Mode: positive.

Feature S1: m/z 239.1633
195.138,100 C12H19O2+ (C2H4O lost)
193.159,58 C13H21O+ (CH2O2 lost)
221.153,57 C14H21O2+ (H2O lost)
95.049,47 C6H7O+
239.163,33 C14H23O3+ (precursor)
97.065,20 C6H9O+
95.086,17 C7H11+
113.060,17 C6H9O2+
161.133,15 C12H17+ (C2H6O3 lost)
83.086,13 C6H11+
125.060,13 C7H9O2+
81.070,12 C6H9+
123.080,12 C8H11O+
109.101,12 C8H13+
119.086,12 C9H11+
99.080,11 C6H11O+
137.096,11 C9H13O+
175.148,11 C13H19+ (CH2O2 + H2O lost)
Best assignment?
Ion formula C14H23O3+; adduct and structure open. Retention time: 269 s.

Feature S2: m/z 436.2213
130.065,100 C9H8N+
182.081,45 C9H12NO3+
164.071,45 C9H10NO2+
126.091,8 C7H12NO+
138.091,4
124.076,4
178.008,3
What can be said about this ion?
Tentative composition C25H30N3O4+. Retention time: 275 s.

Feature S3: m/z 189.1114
75.044,100 C3H7O2+
101.060,98 C5H9O2+ (C4H8O2 lost)
97.065,73 C6H9O+ (C3H8O3 lost)
133.101,61
125.060,49 C7H9O2+ (C2H8O2 lost)
119.086,36
99.044,33 C5H7O2+ (C4H10O2 lost)
147.117,33
59.049,29 C3H7O+
115.075,23 C6H11O2+ (C3H6O2 lost)
95.086,22 C7H11+ (C2H6O4 lost)
105.070,21 C8H9+ (CH8O4 lost)
107.086,21 C8H11+ (CH6O4 lost)
85.065,21 C5H9O+
91.054,20 C7H7+ (C2H10O4 lost)
157.086,18 C8H13O3+ (CH4O lost)
67.054,16 C5H7+
129.091,16 C7H13O2+ (C2H4O2 lost)
Best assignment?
Ion formula C9H17O4+; adduct and structure open. Retention time: 274 s.
Possible structures (probability): 3,4,5-trimethoxy-6-methyloxan-2-ol, COC1C(C)OC(O)C(OC)C1OC as [M+H-H2O]+ (0.20) | 3,5-dimethoxy-4,6-dimethyloxane-2,4-diol, COC1C(C)OC(O)C(OC)C1(C)O as [M+H-H2O]+ (0.14) | methyl 5,5-dimethoxy-3-methylpent-2-enoate, COC(=O)C=C(C)CC(OC)OC as [M+H]+ (0.13) | 5,6-dimethoxy-2,4-dimethyloxane-3,4-diol, COC1OC(C)C(O)C(C)(O)C1OC as [M+H-H2O]+ (0.07) | other (0.46)

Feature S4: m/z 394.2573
132.065,100
81.070,24 C6H9+
135.117,14 C10H15+
86.060,13
149.132,11 C11H17+
121.101,10 C9H13+
127.075,9 C7H11O2+
177.127,8 C12H17O+
95.085,6 C7H11+
107.086,5 C8H11+
195.138,5 C12H19O2+
93.070,5 C7H9+
126.022,5
109.101,4 C8H13+
159.117,4 C12H15+
133.101,4
What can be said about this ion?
Tentative composition C22H36NO5+. Retention time: 274 s.

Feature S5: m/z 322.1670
126.022,100 C2H8NO3S+
137.132,49 C10H17+
95.085,31 C7H11+
155.143,31 C10H19O+
81.070,29 C6H9+
168.138,14 C10H18NO+
179.143,10 C12H19O+
161.132,8 C12H17+
304.157,7 C14H26NO4S+ (H2O lost)
67.054,6 C5H7+
322.169,6 C14H28NO5S+ (precursor)
136.076,5 C8H10NO+
258.185,5
304.191,5
151.148,5 C11H19+
133.101,4 C10H13+
121.065,4 C8H9O+
109.101,4
Identity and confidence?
Likely formula C14H27NO5S ([M+H]+, ion C14H28NO5S+). Retention time: 274 s.
Possible structures for C14H27NO5S [M+H]+ (probability): CC(=O)CCCCCCCCCC(=O)NCCS(=O)(=O)O (in silico) (0.17) | other (0.83)

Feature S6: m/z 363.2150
267.174,100 C19H23O+ (C2H8O4 lost)
285.184,85 C19H25O2+ (C2H6O3 lost)
309.185,70 C21H25O2+ (3 H2O lost)
327.195,53 C21H27O3+ (2 H2O lost)
345.206,52 C21H29O4+ (H2O lost)
363.216,51 C21H31O5+ (precursor)
297.185,42 C20H25O2+ (CH6O3 lost)
69.034,29
163.112,22 C11H15O+
189.091,16
283.169,14 C19H23O2+ (C2H8O3 lost)
213.127,13
267.139,12
251.143,12
239.143,10
279.174,10 C20H23O+ (CH8O4 lost)
291.174,10 C21H23O+ (H8O4 lost)
227.142,10
Identity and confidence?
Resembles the [M+H]+ spectrum of 18-hydroxycortisol (CC12CCC(=O)C=C1CCC1C2C(O)CC2(CO)C1CCC2(O)C(=O)CO, m/z 379.2115); the precursor differs by -O. That gives C21H30O5 ([M+H]+). The formula is firmer than the structure. Retention time: 273 s.

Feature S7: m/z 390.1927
247.169,100 C16H23O2+
229.159,79 C16H21O+
126.022,55 C2H8NO3S+
219.174,46 C15H23O+
149.096,37 C10H13O+
201.164,36 C15H21+
123.117,24 C9H15+
265.179,21 C16H25O3+
211.148,21 C16H19+
167.107,19 C10H15O2+
151.112,15 C10H15O+
145.101,14 C11H13+
107.085,13 C8H11+
159.117,13 C12H15+
95.085,12 C7H11+
276.126,12 C12H22NO4S+
109.101,11 C8H13+
121.101,11 C9H13+
Best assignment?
Tentative composition C18H32NO6S+. Retention time: 272 s.

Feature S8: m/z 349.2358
331.226,100 C21H31O3+ (H2O lost)
271.206,81 C19H27O+ (C2H6O3 lost)
253.195,39 C19H25+ (C2H8O4 lost)
313.216,24 C21H29O2+ (2 H2O lost)
295.205,16 C21H27O+ (3 H2O lost)
331.188,14
349.238,13 C21H33O4+ (precursor)
149.132,13 C11H17+
283.205,12 C20H27O+ (CH6O3 lost)
161.096,12 C11H13O+
175.112,9 C12H15O+
95.085,9 C7H11+
255.174,8 C18H23O+ (C3H10O3 lost)
165.091,8 C10H13O2+
107.086,7 C8H11+
109.101,7 C8H13+
121.101,7 C9H13+
81.070,7 C6H9+
Annotation?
Ion formula C21H33O4+; adduct and structure open. Retention time: 272 s.

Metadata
Sample origin: Panthera tigris
Instrument: Q Exactive
Preparation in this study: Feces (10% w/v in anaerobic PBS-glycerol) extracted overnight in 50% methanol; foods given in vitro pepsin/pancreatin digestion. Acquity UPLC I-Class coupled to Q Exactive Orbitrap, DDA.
Extract: 50% methanol
Method: LC-MS/MS, Q Exactive, DDA
Material: feces
Study: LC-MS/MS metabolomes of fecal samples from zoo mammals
Keywords: Feces
